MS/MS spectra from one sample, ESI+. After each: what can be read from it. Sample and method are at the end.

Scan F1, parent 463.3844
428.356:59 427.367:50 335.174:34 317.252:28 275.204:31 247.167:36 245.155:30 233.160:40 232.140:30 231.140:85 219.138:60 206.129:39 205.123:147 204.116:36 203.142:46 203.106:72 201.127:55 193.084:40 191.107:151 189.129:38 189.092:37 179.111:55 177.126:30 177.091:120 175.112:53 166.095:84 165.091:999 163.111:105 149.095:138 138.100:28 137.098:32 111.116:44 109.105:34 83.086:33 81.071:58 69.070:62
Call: Ion C29H51O4+, likely [M+H]+ of C29H50O4; structure open. It comes off at 519 s.
Possible structures for C29H50O4 [M+H]+ (probability): Cc1c(C)c2c(c(C)c1O)CCC(C)(CCCC(C)CCCC(C)(O)CCCC(C)(C)O)O2, p=0.22; Cc1c(C)c2c(c(C)c1O)CCC(C)(CCCC(C)CC(O)CC(C)CCCC(C)(C)O)O2, p=0.05; CC1=C(C)C(=O)C(CCC(C)(O)CCCC(C)CCCC(C)CCCC(C)CO)=C(C)C1=O, p=0.04; other, p=0.69
Annotated peaks: 231.140 = C15H19O2+; 219.138 = C14H19O2+; 205.123 = C13H17O2+; 203.142 = C14H19O+; 203.106 = C13H15O2+; 201.127 = C14H17O+; 193.084 = C11H13O3+; 191.107 = C12H15O2+; 177.091 = C11H13O2+; 175.112 = C12H15O+; 165.091 = C10H13O2+; 163.111 = C11H15O+; 149.095 = C10H13O+; 111.116 = C8H15+; 81.071 = C6H9+; 69.070 = C5H9+

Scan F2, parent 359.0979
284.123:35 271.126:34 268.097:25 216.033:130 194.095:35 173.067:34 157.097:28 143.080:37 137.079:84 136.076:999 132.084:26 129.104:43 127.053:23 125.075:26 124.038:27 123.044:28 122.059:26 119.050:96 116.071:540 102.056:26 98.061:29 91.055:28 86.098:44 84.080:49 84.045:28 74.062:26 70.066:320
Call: Ion C14H20N2O7P+, likely [M+H]+ of C14H19N2O7P; structure open. It comes off at 153 s.
Possible structures for C14H19N2O7P [M+H]+ (probability): NC(Cc1ccc(OP(=O)(O)O)cc1)C(=O)N1CCCC1C(=O)O (in silico), p=0.19; other, p=0.81
Annotated peaks: 136.076 = C8H10NO+; 119.050 = C8H7O+; 116.071 = C5H10NO2+; 86.098 = C5H12N+; 84.080 = C5H10N+; 70.066 = C4H8N+

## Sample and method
Source: Homo sapiens
Mass spectrometer: maXis
Material: feces
Clinical group: ulcerative colitis
Dataset: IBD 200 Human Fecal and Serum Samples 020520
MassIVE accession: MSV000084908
